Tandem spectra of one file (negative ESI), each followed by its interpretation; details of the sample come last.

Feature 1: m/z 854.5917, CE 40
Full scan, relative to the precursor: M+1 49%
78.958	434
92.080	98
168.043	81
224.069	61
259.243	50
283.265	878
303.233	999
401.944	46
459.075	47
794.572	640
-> [M+HCOO]- of PC 18:0_20:4, C46H84NO8P (rule-based lipid annotation). It comes off at 13.9 min.
Assigned peaks: 78.958 O3P-; 168.043 C4H11NO4P-; 224.069 C7H15NO5P-; 259.243 C19H31-; 283.265 C18H35O2-; 303.233 C20H31O2-; 794.572 C45H81NO8P- (C2H4O2 lost)

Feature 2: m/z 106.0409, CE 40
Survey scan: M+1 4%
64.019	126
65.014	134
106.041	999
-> C5H4N3-; most likely C5H5N3 as [M-H]-. No structure assigned. Confidence 0.98. It comes off at 13.9 min.
Assigned peaks: 64.019 C4H2N- (CH2N2 lost); 65.014 C3HN2- (C2H3N lost); 106.041 C5H4N3- precursor
Structure candidates for C5H5N3 [M-H]-, most likely first: 2-(1-aminoethylidene)propanedinitrile, CC(N)=C(C#N)C#N, p=6%; CC(CC#N)=NC#N (in silico), p=5%; none of these, p=89%

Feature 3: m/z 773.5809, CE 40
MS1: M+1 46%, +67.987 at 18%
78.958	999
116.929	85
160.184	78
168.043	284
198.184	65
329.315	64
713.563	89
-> C42H82N2O8P-; most likely C41H81N2O6P as [M+HCOO]-. No structure assigned. Class: Sphingolipids. Confidence 0.94. It comes off at 13.9 min.
Assigned peaks: 78.958 O3P-; 168.043 C4H11NO4P-

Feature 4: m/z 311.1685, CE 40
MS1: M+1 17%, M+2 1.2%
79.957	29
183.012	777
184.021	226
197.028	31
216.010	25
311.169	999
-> C17H27O3S-; most likely C17H28O3S as [M-H]-. No structure assigned. Class: Benzene and substituted derivatives. Confidence 0.99. It comes off at 13.9 min.
Assigned peaks: 183.012 C8H7O3S- (C9H20 lost); 184.021 C8H8O3S-•; 311.169 C17H27O3S- precursor
Structure candidates for C17H28O3S [M-H]-, most likely first: 4-undecan-3-ylbenzenesulfonic acid, CCCCCCCCC(CC)c1ccc(S(=O)(=O)O)cc1, p=13%; 4-undecan-6-ylbenzenesulfonic acid, CCCCCC(CCCCC)c1ccc(S(=O)(=O)O)cc1, p=11%; C11-LAS, CCCCCCC(CCCC)c1ccc(S(=O)(=O)O)cc1, p=7%; 4-undecan-2-ylbenzenesulfonic acid, CCCCCCCCCC(C)c1ccc(S(=O)(=O)O)cc1, p=7%; none of these, p=62%

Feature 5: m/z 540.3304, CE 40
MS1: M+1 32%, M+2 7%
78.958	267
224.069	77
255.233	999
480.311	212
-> Fragments are those of a lysophosphatidylcholine. Mass fits LPC 16:0, C24H50NO7P, as [M+HCOO]-. It comes off at 13.9 min.
Assigned peaks: 78.958 O3P-; 224.069 C7H15NO5P-; 255.233 C16H31O2-; 480.311 C23H47NO7P- (C2H4O2 lost)

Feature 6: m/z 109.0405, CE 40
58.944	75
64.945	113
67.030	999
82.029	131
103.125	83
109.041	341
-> C5H5N2O-; most likely C5H6N2O as [M-H]-. No structure assigned. Confidence 0.95. It comes off at 13.9 min.
Assigned peaks: 67.030 C3H3N2- (C2H2O lost); 82.029 C4H4NO- (HCN lost); 109.041 C5H5N2O- precursor
Structure candidates for C5H6N2O [M-H]-, most likely first: N-[(Z)-2-cyanoethenyl]acetamide, CC(=O)NC=CC#N, p=32%; N-(1-cyanoethenyl)acetamide, C=C(C#N)NC(C)=O, p=12%; 1-Acetylimidazole, CC(=O)n1ccnc1, p=4%; none of these, p=52%

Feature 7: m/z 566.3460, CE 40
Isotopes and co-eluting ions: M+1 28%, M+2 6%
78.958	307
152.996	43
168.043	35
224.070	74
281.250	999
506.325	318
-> Lipid: LPC 18:1 (C26H52NO7P, [M+HCOO]-). It comes off at 14.0 min.
Assigned peaks: 78.958 O3P-; 152.996 C3H6O5P-; 224.070 C7H15NO5P-; 281.250 C18H33O2-; 506.325 C25H49NO7P- (C2H4O2 lost)

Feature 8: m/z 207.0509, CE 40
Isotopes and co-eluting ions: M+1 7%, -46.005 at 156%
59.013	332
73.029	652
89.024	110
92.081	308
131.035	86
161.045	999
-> The ion is C7H11O7-. Confidence 1.00. It comes off at 14.0 min.
Assigned peaks: 59.013 C2H3O2- (C5H8O5 lost); 73.029 C3H5O2- (C4H6O5 lost); 89.024 C3H5O3- (C4H6O4 lost); 131.035 C5H7O4- (C2H4O3 lost); 161.045 C6H9O5- (CH2O2 lost)

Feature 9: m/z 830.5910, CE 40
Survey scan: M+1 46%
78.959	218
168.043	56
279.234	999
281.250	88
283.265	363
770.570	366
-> Head-group and chain ions give phosphatidylcholine: PC 18:0_18:2, C44H84NO8P, [M+HCOO]-. It comes off at 14.0 min.
Assigned peaks: 78.959 O3P-; 168.043 C4H11NO4P-; 279.234 C18H31O2-; 281.250 C18H33O2-; 283.265 C18H35O2-; 770.570 C43H81NO8P- (C2H4O2 lost)

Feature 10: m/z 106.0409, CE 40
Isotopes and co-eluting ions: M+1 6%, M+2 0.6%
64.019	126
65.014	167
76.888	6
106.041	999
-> C5H4N3-; most likely C5H5N3 as [M-H]-. No structure assigned. Confidence 0.96. It comes off at 14.1 min.
Assigned peaks: 64.019 C4H2N- (CH2N2 lost); 65.014 C3HN2- (C2H3N lost); 106.041 C5H4N3- precursor

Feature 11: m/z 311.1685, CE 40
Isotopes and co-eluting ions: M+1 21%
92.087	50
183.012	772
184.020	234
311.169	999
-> C17H27O3S-; most likely C17H28O3S as [M-H]-. No structure assigned. Class: Benzene and substituted derivatives. Confidence 0.98. It comes off at 14.1 min.
Assigned peaks: 183.012 C8H7O3S- (C9H20 lost); 184.020 C8H8O3S-•; 311.169 C17H27O3S- precursor
Structure candidates for C17H28O3S [M-H]-, most likely first: 4-undecan-3-ylbenzenesulfonic acid, CCCCCCCCC(CC)c1ccc(S(=O)(=O)O)cc1, p=13%; 4-undecan-6-ylbenzenesulfonic acid, CCCCCC(CCCCC)c1ccc(S(=O)(=O)O)cc1, p=11%; C11-LAS, CCCCCCC(CCCC)c1ccc(S(=O)(=O)O)cc1, p=7%; 4-undecan-2-ylbenzenesulfonic acid, CCCCCCCCCC(C)c1ccc(S(=O)(=O)O)cc1, p=7%; none of these, p=62%

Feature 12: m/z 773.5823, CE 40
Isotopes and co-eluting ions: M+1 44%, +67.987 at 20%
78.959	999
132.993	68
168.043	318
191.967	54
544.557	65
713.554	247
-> C42H82N2O8P-; most likely C41H81N2O6P as [M+HCOO]-. No structure assigned. Class: Sphingolipids. Confidence 0.99. It comes off at 14.1 min.
Assigned peaks: 78.959 O3P-; 168.043 C4H11NO4P-

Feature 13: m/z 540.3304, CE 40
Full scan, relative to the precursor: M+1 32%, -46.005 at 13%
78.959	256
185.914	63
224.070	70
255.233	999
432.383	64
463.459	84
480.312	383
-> lysophosphatidylcholine; LPC 16:0; C24H50NO7P; [M+HCOO]-. It comes off at 14.1 min.
Assigned peaks: 78.959 O3P-; 224.070 C7H15NO5P-; 255.233 C16H31O2-

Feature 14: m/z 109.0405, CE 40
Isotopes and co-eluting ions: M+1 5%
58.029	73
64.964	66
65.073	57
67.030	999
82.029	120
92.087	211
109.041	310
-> C5H5N2O-; most likely C5H6N2O as [M-H]-. No structure assigned. Confidence 0.98. It comes off at 14.1 min.
Assigned peaks: 67.030 C3H3N2- (C2H2O lost); 82.029 C4H4NO- (HCN lost); 109.041 C5H5N2O- precursor
Structure candidates for C5H6N2O [M-H]-, most likely first: N-[(Z)-2-cyanoethenyl]acetamide, CC(=O)NC=CC#N, p=43%; N-(1-cyanoethenyl)acetamide, C=C(C#N)NC(C)=O, p=8%; none of these, p=49%

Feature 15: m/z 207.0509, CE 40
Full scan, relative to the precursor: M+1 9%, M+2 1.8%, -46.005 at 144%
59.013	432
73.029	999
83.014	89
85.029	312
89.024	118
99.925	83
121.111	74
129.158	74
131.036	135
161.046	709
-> The ion is C7H11O7-. Confidence 1.00. It comes off at 14.1 min.
Assigned peaks: 59.013 C2H3O2- (C5H8O5 lost); 73.029 C3H5O2- (C4H6O5 lost); 83.014 C4H3O2- (C3H8O5 lost); 85.029 C4H5O2- (C3H6O5 lost); 89.024 C3H5O3- (C4H6O4 lost); 131.036 C5H7O4- (C2H4O3 lost); 161.046 C6H9O5- (CH2O2 lost)

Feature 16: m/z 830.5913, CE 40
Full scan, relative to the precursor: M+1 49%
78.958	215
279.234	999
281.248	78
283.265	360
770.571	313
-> Lipid: PC 18:0_18:2 (C44H84NO8P, [M+HCOO]-). It comes off at 14.2 min.
Assigned peaks: 78.958 O3P-; 279.234 C18H31O2-; 281.248 C18H33O2-; 283.265 C18H35O2-; 770.571 C43H81NO8P- (C2H4O2 lost)

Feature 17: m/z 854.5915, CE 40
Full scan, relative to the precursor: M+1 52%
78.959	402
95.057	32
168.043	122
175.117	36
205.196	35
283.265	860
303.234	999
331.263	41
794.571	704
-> PC 18:0_20:4, C46H84NO8P, [M+HCOO]-; phosphatidylcholine by its class-specific fragments. It comes off at 14.2 min.
Assigned peaks: 78.959 O3P-; 168.043 C4H11NO4P-; 303.234 C20H31O2-; 331.263 C22H35O2-; 794.571 C45H81NO8P- (C2H4O2 lost)

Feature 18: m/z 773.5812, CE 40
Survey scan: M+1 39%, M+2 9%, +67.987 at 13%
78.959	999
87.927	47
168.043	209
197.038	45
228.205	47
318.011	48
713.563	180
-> C42H82N2O8P-; most likely C41H81N2O6P as [M+HCOO]-. No structure assigned. Class: Sphingolipids. Confidence 0.98. It comes off at 14.3 min.
Assigned peaks: 78.959 O3P-; 168.043 C4H11NO4P-; 197.038 C9H10O3P-

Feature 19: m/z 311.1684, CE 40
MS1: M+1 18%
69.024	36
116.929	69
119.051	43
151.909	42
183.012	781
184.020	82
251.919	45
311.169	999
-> C17H27O3S-; most likely C17H28O3S as [M-H]-. No structure assigned. Class: Benzene and substituted derivatives. Confidence 0.97. It comes off at 14.3 min.
Assigned peaks: 119.051 C8H7O- (C9H20O2S lost); 183.012 C8H7O3S- (C9H20 lost); 184.020 C8H8O3S-•; 311.169 C17H27O3S- precursor
Structure candidates for C17H28O3S [M-H]-, most likely first: 4-undecan-3-ylbenzenesulfonic acid, CCCCCCCCC(CC)c1ccc(S(=O)(=O)O)cc1, p=13%; 4-undecan-6-ylbenzenesulfonic acid, CCCCCC(CCCCC)c1ccc(S(=O)(=O)O)cc1, p=11%; C11-LAS, CCCCCCC(CCCC)c1ccc(S(=O)(=O)O)cc1, p=7%; 4-undecan-2-ylbenzenesulfonic acid, CCCCCCCCCC(C)c1ccc(S(=O)(=O)O)cc1, p=7%; none of these, p=62%

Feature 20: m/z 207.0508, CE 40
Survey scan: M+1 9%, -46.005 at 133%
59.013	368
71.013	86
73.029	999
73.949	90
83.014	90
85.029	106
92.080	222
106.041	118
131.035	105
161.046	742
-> The ion is C7H11O7-. Confidence 1.00. It comes off at 14.3 min.
Assigned peaks: 59.013 C2H3O2- (C5H8O5 lost); 71.013 C3H3O2- (C4H8O5 lost); 73.029 C3H5O2- (C4H6O5 lost); 83.014 C4H3O2- (C3H8O5 lost); 85.029 C4H5O2- (C3H6O5 lost); 131.035 C5H7O4- (C2H4O3 lost); 161.046 C6H9O5- (CH2O2 lost)

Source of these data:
Organism or sample type: Canis lupus familiaris
MS platform: Thermo Q Exactive Orbitrap
Sample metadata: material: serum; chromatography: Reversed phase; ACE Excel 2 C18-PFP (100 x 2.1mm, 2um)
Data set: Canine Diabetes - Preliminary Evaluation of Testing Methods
